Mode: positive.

Spectrum(title=1, pepmass=456.2461, chargeState="1+", MZ=[84.0434, 86.0602, 86.0956, 110.0719, 116.0720, 117.0765, 127.0874, 128.0852, 129.1049, 143.0811, 143.1205, 155.0819, 156.0838, 171.0787, 173.0929, 189.1250, 203.0948, 209.1149, 215.1375, 217.1133, 229.1552, 244.1651, 246.1484, 268.1320, 272.1640, 286.1415, 287.1456, 302.1691, 303.1742, 325.1529, 326.1594, 399.2355, 410.2401, 438.2346, 454.2825, 456.2455], y=[5, 25, 11, 6, 12, 4, 74, 5, 7, 10, 5, 87, 10, 23, 20, 4, 4, 6, 18, 5, 12, 4, 4, 10, 8, 100, 8, 28, 4, 12, 4, 4, 4, 9, 8, 40], ion=["", "C4H8NO+", "C5H12N+", "C5H8N3+", "C5H10NO2+", "", "C6H11N2O+", "", "", "C6H11N2O2+", "", "C7H11N2O2+", "", "C10H9N3+•", "C7H13N2O3+", "", "", "C7H17N2O5+", "", "", "C11H21N2O3+", "C11H22N3O3+", "", "", "", "C12H20N3O5+ loss of C8H14N2O2", "", "C8H24N5O7+ loss of C12H10", "", "C14H21N4O5+ loss of C6H13NO2", "", "", "C19H32N5O5+ loss of CH2O2", "C20H32N5O6+ loss of H2O", "", "C20H34N5O7+ precursor"])
Call: Likely formula C20H33N5O7 ([M+H]+, ion C20H34N5O7+). Likely class: Carboxylic acids and derivatives. Retention time: 132 s.

Spectrum(title=2, pepmass=428.2179, chargeState="1+", MZ=[84.0449, 86.0609, 86.0954, 101.0695, 102.0573, 104.0531, 110.0707, 116.0730, 120.0813, 127.0866, 129.1022, 130.0481, 138.0682, 143.1157, 166.0616, 183.1524, 203.0992, 211.1438, 217.1183, 218.1218, 235.1306, 241.1121, 244.1282, 244.1633, 261.1292, 266.1242, 269.1064, 296.1588, 302.1449, 314.1695, 316.1442, 338.8480, 380.1723, 380.6750, 381.1740, 419.7243], y=[31, 12, 41, 16, 11, 19, 32, 15, 21, 11, 16, 15, 10, 12, 14, 26, 11, 19, 53, 13, 10, 11, 23, 10, 10, 24, 45, 26, 16, 19, 11, 13, 100, 34, 13, 11], ion=["C4H6NO+", "C4H8NO+", "", "", "", "", "C5H8N3+", "", "C8H10N+", "C6H11N2O+", "C6H13N2O+", "", "C8H10O2+•", "", "C7H8N3O2+", "", "", "C11H19N2O2+", "C9H17N2O4+", "", "C9H19N2O5+ loss of C14H11N", "C15H15NO2+•", "C10H18N3O4+ loss of C13H12O", "", "C19H17O+ loss of C4H13N3O4", "", "C16H15NO3+•", "", "", "", "C20H18N3O+ loss of C3H12O4", "", "C22H24N2O4+•", "", "", ""])
Call: Ion formula C23H30N3O5+; adduct and structure open. May be an in-source fragment. Retention time: 136 s.

Spectrum(title=3, pepmass=219.1138, chargeState="1+", MZ=[120.0809, 121.0852, 146.0969, 191.1189, 219.1140], y=[100, 8, 9, 13, 58], ion=["C8H10N+ loss of C4H5NO2", "", "C10H12N+ loss of C2H3NO2", "C11H15N2O+ loss of CO", "C12H15N2O2+ precursor"])
Call: Ion formula C12H15N2O2+; adduct and structure open. Likely class: Carboxylic acids and derivatives. Retention time: 138 s.
Chance of each structure for C12H14N2O2 [M+H]+: Cyclo(L-Phe-Ala), CC1NC(=O)C(Cc2ccccc2)NC1=O, p=0.46 | not listed, p=0.54

Spectrum(title=4, pepmass=328.2240, chargeState="1+", MZ=[86.0966, 110.0707, 129.1032, 169.1340, 183.1498, 197.1293, 211.1469, 229.1553, 230.1590, 231.1714, 328.2243], y=[7, 3, 4, 9, 4, 12, 4, 100, 12, 3, 17], ion=["C5H12N+", "", "", "C9H17N2O+ loss of C7H13NO3", "C10H19N2O+ loss of C6H11NO3", "C10H17N2O2+ loss of C6H13NO2", "", "C11H21N2O3+ loss of C5H9NO", "", "", "C16H30N3O4+ precursor"])
Call: Likely formula C16H29N3O4 ([M+H]+, ion C16H30N3O4+). Likely class: Carboxylic acids and derivatives. Retention time: 138 s.
Chance of each structure for C16H29N3O4 [M+H]+: Diprotin B, CC(C)CC(NC(=O)C1CCCN1C(=O)C(N)C(C)C)C(=O)O, p=0.50 | CCC(C)C(NC(=O)C1CCCN1C(=O)C(N)C(C)C)C(=O)O, p=0.31 | not listed, p=0.19

Spectrum(title=5, pepmass=261.1244, chargeState="1+", MZ=[86.0599, 103.0547, 114.0554, 120.0813, 121.0853, 131.0497, 169.0615, 170.0689, 170.0966, 233.1291, 261.1243], y=[17, 2, 8, 53, 4, 2, 2, 16, 2, 7, 100], ion=["", "C8H7+ loss of C6H10N2O3", "C5H8NO2+ loss of C9H9NO", "C8H10N+ loss of C6H7NO3", "", "C9H7O+ loss of C5H10N2O2", "", "C7H10N2O3+•", "", "C13H17N2O2+ loss of CO", "C14H17N2O3+ precursor"])
Call: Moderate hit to cyclo(Phe-4-Hyp), O=C1NC(Cc2ccccc2)C(=O)N2CC(O)CC12; C14H16N2O3 as [M+H]+. The formula is firmer than the structure. (Organic acids and derivatives / Carboxylic acids and derivatives). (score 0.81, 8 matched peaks). Retention time: 141 s.

Spectrum(title=6, pepmass=385.2453, chargeState="1+", MZ=[86.0961, 116.0713, 127.0868, 155.0823, 169.1331, 171.1139, 215.1397, 216.1423, 268.1657, 272.1613, 273.1631, 385.2445], y=[7, 3, 11, 16, 4, 4, 100, 10, 6, 37, 4, 11], ion=["C5H12N+", "", "C6H11N2O+", "C7H11N2O2+", "", "C8H15N2O2+", "C10H19N2O3+ loss of C8H14N2O2", "", "C13H22N3O3+ loss of C5H11NO2", "C12H22N3O4+ loss of C6H11NO", "", "C18H33N4O5+ precursor"])
Call: Likely formula C18H32N4O5 ([M+H]+, ion C18H33N4O5+). Likely class: Polypeptides. Retention time: 143 s.
Chance of each structure for C18H32N4O5 [M+H]+: CCC(C)C(N)C(=O)NCC(=O)N1CCCC1C(=O)NC(C(=O)O)C(C)C (in silico), p=0.11 | CC(C)CC(N)C(=O)NCC(=O)N1CCCC1C(=O)NC(C(=O)O)C(C)C (in silico), p=0.11 | not listed, p=0.78

Spectrum(title=7, pepmass=522.2566, chargeState="1+", MZ=[86.0600, 136.0764, 143.0814, 171.0772, 193.0983, 302.1722, 303.1754], y=[25, 17, 10, 12, 8, 100, 13], ion=["C4H8NO+", "C8H10NO+", "C6H11N2O2+", "C7H11N2O3+", "C10H13N2O2+", "C13H24N3O5+", ""])
Call: Likely formula C24H35N5O8 ([M+H]+, ion C24H36N5O8+). Likely class: Carboxylic acids and derivatives. Retention time: 146 s.
Chance of each structure for C24H35N5O8 [M+H]+: CC(C)CC(NC(=O)CNC(=O)C1CC(O)CN1C(=O)C(Cc1ccc(O)cc1)NC(=O)CN)C(=O)O (in silico), p=0.06 | CCC(C)C(NC(=O)CNC(=O)C1CC(O)CN1C(=O)C(Cc1ccc(O)cc1)NC(=O)CN)C(=O)O (in silico), p=0.04 | not listed, p=0.90

Spectrum(title=8, pepmass=302.2082, chargeState="1+", MZ=[86.0968, 87.0945, 116.0706, 120.0809, 127.0854, 129.1035, 132.1029, 143.1193, 144.1246, 146.0625, 155.1066, 157.0755, 171.1138, 172.1178, 175.0873, 199.1164, 284.1457, 285.1687], y=[55, 3, 6, 11, 5, 9, 10, 100, 12, 3, 3, 4, 24, 5, 5, 3, 5, 4], ion=["C5H12N+", "", "C5H10NO2+ loss of C9H18N2O2", "C8H10N+ loss of C6H18N2O4", "", "C6H13N2O+ loss of C8H15NO3", "C6H14NO2+ loss of C8H14N2O2", "C7H15N2O+ loss of C7H13NO3", "", "", "", "", "C8H15N2O2+ loss of C6H13NO2", "", "", "", "", ""])
Call: Likely formula C14H27N3O4 ([M+H]+, ion C14H28N3O4+). Retention time: 147 s.
Chance of each structure for C14H27N3O4 [M+H]+: Gly-Ile-Ile, CCC(C)C(NC(=O)C(NC(=O)CN)C(C)CC)C(=O)O, p=0.17 | Gly-Leu-Ile, CCC(C)C(NC(=O)C(CC(C)C)NC(=O)CN)C(=O)O, p=0.05 | Gly-Ile-Leu, CCC(C)C(NC(=O)CN)C(=O)NC(CC(C)C)C(=O)O, p=0.04 | not listed, p=0.74

Spectrum(title=9, pepmass=461.2436, chargeState="1+", MZ=[157.0976, 205.1021, 229.1559, 230.1587, 233.0969], y=[12, 15, 100, 10, 5], ion=["C7H13N2O2+", "", "C11H21N2O3+", "", ""])
Call: Ion formula C20H37N4O6S+; adduct and structure open. Likely class: Carboxylic acids and derivatives. Retention time: 148 s.

Spectrum(title=10, pepmass=417.2143, chargeState="1+", MZ=[84.0816, 86.0965, 116.0714, 120.0818, 127.0864, 128.0878, 155.0815, 156.0858, 211.1453, 217.1325, 229.1557, 245.1294, 263.1400, 274.1544, 302.1509, 303.1544, 417.2135], y=[4, 7, 17, 23, 55, 4, 100, 7, 15, 5, 8, 5, 14, 17, 50, 8, 13], ion=["", "C5H12N+", "C5H10NO2+", "C8H10N+", "C6H11N2O+", "", "C7H11N2O2+", "", "C11H19N2O2+", "", "C11H21N2O3+ loss of C10H8N2O2", "C14H17N2O2+ loss of C7H12N2O3", "C14H19N2O3+ loss of C7H10N2O2", "C15H20N3O2+ loss of C6H9NO3", "C16H20N3O3+ loss of C5H9NO2", "", "C21H29N4O5+ precursor"])
Call: Likely formula C21H28N4O5 ([M+H]+, ion C21H29N4O5+). Likely class: Polypeptides. Retention time: 149 s.
Chance of each structure for C21H28N4O5 [M+H]+: NCC(=O)N1CCCC1C(=O)NC(Cc1ccccc1)C(=O)N1CCCC1C(=O)O (in silico), p=0.21 | not listed, p=0.79

Spectrum(title=11, pepmass=491.2872, chargeState="1+", MZ=[119.0503, 120.0814, 136.0762, 217.1339, 229.1564, 230.1590, 235.1461, 245.1301, 263.1400, 344.1838], y=[3, 6, 23, 4, 100, 13, 12, 6, 5, 7], ion=["", "C8H10N+", "C8H10NO+", "", "C11H21N2O3+", "", "C13H19N2O2+", "C14H17N2O2+", "C14H19N2O3+", "C15H26N3O6+ loss of C10H13N"])
Call: Likely formula C25H38N4O6 ([M+H]+, ion C25H39N4O6+). Likely class: Carboxylic acids and derivatives. Retention time: 152 s.
Chance of each structure for C25H38N4O6 [M+H]+: tyrosyl-l-valyl-l-prolyl-l-leucine, CC(C)CC(NC(=O)C1CCCN1C(=O)C(NC(=O)C(N)Cc1ccc(O)cc1)C(C)C)C(=O)O, p=0.46 | CCC(C)C(NC(=O)C1CCCN1C(=O)C(NC(=O)C(N)Cc1ccc(O)cc1)C(C)C)C(=O)O (in silico), p=0.09 | not listed, p=0.45

Spectrum(title=12, pepmass=459.2616, chargeState="1+", MZ=[84.0798, 86.0964, 98.0602, 110.0699, 116.0698, 120.0812, 126.0541, 129.1018, 136.0781, 147.0775, 169.1350, 185.0943, 197.1298, 198.1327, 217.1273, 229.1540, 263.1407, 264.1429, 294.1822, 360.1917, 361.1994, 459.2600], y=[5, 13, 8, 6, 11, 13, 4, 7, 4, 4, 45, 4, 67, 7, 4, 7, 67, 4, 4, 100, 17, 26], ion=["", "C5H12N+", "C5H8NO+", "", "", "C8H10N+", "", "C6H13N2O+", "", "C5H11N2O3+", "C9H17N2O+", "", "C10H17N2O2+", "", "", "C11H21N2O3+", "C14H19N2O3+ loss of C10H16N2O2", "", "", "C19H26N3O4+ loss of C5H9NO", "C21H29O5+ loss of C3H6N4", "C24H35N4O5+ precursor"])
Call: Likely formula C24H34N4O5 ([M+H]+, ion C24H35N4O5+). Likely class: Polypeptides. Retention time: 154 s.
Chance of each structure for C24H34N4O5 [M+H]+: CC(C)C(N)C(=O)N1CCCC1C(=O)N1CCCC1C(=O)NC(Cc1ccccc1)C(=O)O (in silico), p=0.23 | not listed, p=0.77

Spectrum(title=13, pepmass=524.3452, chargeState="1+", MZ=[86.0970, 116.0706, 120.0814, 136.0766, 169.1341, 170.1376, 183.1500, 185.1660, 197.1294, 198.1319, 211.1446, 213.1239, 213.1615, 215.1400, 310.2130, 311.2175, 312.1932, 313.1958, 381.2875, 408.1956, 409.2831, 410.2864, 425.2804, 524.3444], y=[18, 28, 5, 6, 61, 6, 5, 21, 100, 9, 3, 4, 19, 5, 32, 6, 83, 11, 7, 3, 25, 5, 4, 6], ion=["C5H12N+", "C5H10NO2+", "C8H10N+", "C8H10NO+", "C9H17N2O+", "", "C10H19N2O+", "C10H21N2O+", "C10H17N2O2+", "", "", "", "C11H21N2O2+", "C10H19N2O3+", "C16H28N3O3+", "", "C15H26N3O4+", "", "C20H37N4O3+ loss of C6H9NO3", "", "C21H37N4O4+ loss of C5H9NO2", "", "", "C26H46N5O6+ precursor"])
Call: Likely formula C26H45N5O6 ([M+H]+, ion C26H46N5O6+). Likely class: Polypeptides. Retention time: 154 s.
Chance of each structure for C26H45N5O6 [M+H]+: CC(C)CC(NC(=O)C(N)C(C)C)C(=O)N1CCCC1C(=O)NC(C(=O)N1CCCC1C(=O)O)C(C)C, p=0.45 | CCC(C)C(NC(=O)C(N)C(C)C)C(=O)N1CCCC1C(=O)NC(C(=O)N1CCCC1C(=O)O)C(C)C (in silico), p=0.05 | not listed, p=0.50

Spectrum(title=14, pepmass=439.2925, chargeState="1+", MZ=[86.0966, 116.0710, 183.1503, 184.1534, 211.1449, 212.1486, 229.1560, 296.2341, 324.2291, 325.2328, 326.2085, 327.2117, 439.2919], y=[30, 17, 39, 5, 100, 11, 26, 3, 58, 9, 29, 4, 71], ion=["C5H12N+", "C5H10NO2+", "C10H19N2O+", "", "C11H19N2O2+", "", "C11H21N2O3+", "", "C17H30N3O3+ loss of C5H9NO2", "", "C16H28N3O4+ loss of C6H11NO", "", "C22H39N4O5+ precursor"])
Call: Likely formula C22H38N4O5 ([M+H]+, ion C22H39N4O5+). Likely class: Polypeptides. Retention time: 156 s.
Chance of each structure for C22H38N4O5 [M+H]+: CC(C)CC(N)C(=O)N1CCCC1C(=O)NC(CC(C)C)C(=O)N1CCCC1C(=O)O (in silico), p=0.07 | CCC(C)C(N)C(=O)N1CCCC1C(=O)NC(CC(C)C)C(=O)N1CCCC1C(=O)O (in silico), p=0.04 | CCC(C)C(NC(=O)C1CCCN1C(=O)C(N)CC(C)C)C(=O)N1CCCC1C(=O)O (in silico), p=0.03 | not listed, p=0.86

Spectrum(title=15, pepmass=530.2984, chargeState="1+", MZ=[120.0812, 127.0870, 155.0821, 229.1561, 230.1586, 274.1548, 284.1403, 302.1508, 376.2245, 399.2054, 530.2985], y=[6, 25, 22, 100, 11, 4, 3, 12, 8, 3, 14], ion=["C8H10N+", "C6H11N2O+", "C7H11N2O2+", "C11H21N2O3+", "", "C15H20N3O2+", "", "C16H20N3O3+", "C20H30N3O4+ loss of C7H10N2O2", "", "C27H40N5O6+ precursor"])
Call: Likely formula C27H39N5O6 ([M+H]+, ion C27H40N5O6+). Likely class: Polypeptides. Retention time: 162 s.
Chance of each structure for C27H39N5O6 [M+H]+: CCC(C)C(NC(=O)C1CCCN1C(=O)C(Cc1ccccc1)NC(=O)C1CCCN1C(=O)CN)C(=O)O, p=0.49 | CC(C)CC(NC(=O)C1CCCN1C(=O)C(Cc1ccccc1)NC(=O)C1CCCN1C(=O)CN)C(=O)O, p=0.21 | not listed, p=0.30

Spectrum(title=16, pepmass=183.1503, chargeState="1+", MZ=[85.0661, 156.1393, 157.1441, 183.1485], y=[12, 100, 7, 27], ion=["C5H9O+ loss of C5H10N2", "C9H18NO+ loss of HCN", "", "C10H19N2O+ precursor"])
Call: Likely formula C10H18N2O ([M+H]+, ion C10H19N2O+). Retention time: 167 s.

Spectrum(title=17, pepmass=552.3770, chargeState="1+", MZ=[86.0971, 183.1505, 211.1453, 215.1400, 229.1564, 230.1582, 244.1306, 245.1148, 324.2299, 325.2321, 342.2411, 421.2889, 439.2925, 552.3767], y=[13, 26, 27, 4, 100, 10, 3, 4, 28, 5, 11, 4, 8, 74], ion=["C5H12N+", "C10H19N2O+", "C11H19N2O2+", "C10H19N2O3+", "C11H21N2O3+", "", "", "", "C17H30N3O3+", "", "C17H32N3O4+", "", "C22H39N4O5+ loss of C6H11NO", "C28H50N5O6+ precursor"])
Call: Likely formula C28H49N5O6 ([M+H]+, ion C28H50N5O6+). Likely class: Carboxylic acids and derivatives. Retention time: 168 s.
Chance of each structure for C28H49N5O6 [M+H]+: CC(C)CC(N)C(=O)N1CCCC1C(=O)NC(CC(C)C)C(=O)N1CCCC1C(=O)NC(CC(C)C)C(=O)O, p=0.33 | CCC(C)C(N)C(=O)N1CCCC1C(=O)NC(C(=O)N1CCCC1C(=O)NC(C(=O)O)C(C)CC)C(C)CC (in silico), p=0.10 | not listed, p=0.57

Spectrum(title=18, pepmass=602.2646, chargeState="1+", MZ=[84.0458, 86.0953, 116.0709, 120.0815, 139.0861, 167.0824, 182.0799, 215.0845, 215.1326, 217.1341, 218.1357, 229.1550, 243.0783, 245.1296, 246.1318, 257.0962, 263.1421, 312.1428, 340.1337, 341.1343, 342.1326, 360.1928, 361.1974, 459.2078, 460.2072, 461.2016, 487.2003, 488.2069, 602.2654], y=[3, 9, 53, 21, 3, 30, 3, 6, 3, 87, 11, 13, 6, 63, 10, 8, 7, 4, 100, 14, 5, 99, 28, 51, 12, 4, 33, 10, 14], ion=["", "", "C5H10NO2+", "C8H10N+", "", "C8H11N2O2+", "", "", "", "C13H17N2O+", "", "C11H21N2O3+", "", "C14H17N2O2+", "", "", "", "", "C15H22N3O4S+", "", "", "", "", "", "", "", "", "", "C29H40N5O7S+ precursor"])
Call: Likely formula C29H39N5O7S ([M+H]+, ion C29H40N5O7S+). Retention time: 169 s.
Chance of each structure for C29H39N5O7S [M+H]+: CSCCC(NC(=O)C1CCC(=O)N1)C(=O)N1CCCC1C(=O)NC(Cc1ccccc1)C(=O)N1CCCC1C(=O)O (in silico), p=0.22 | not listed, p=0.78

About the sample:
Species named by the depositors: Homo sapiens
Acquired on: maXis
Sample: setting: aerobic; method: C18 reverse phase, positive ESI, maXis Impact HD; material: culture supernatant; medium: brain heart infusion broth; extract: SPE, 100% methanol elution; strain: Lactobacillus crispatus EX849587VC01
Dataset: HMP cultures full set
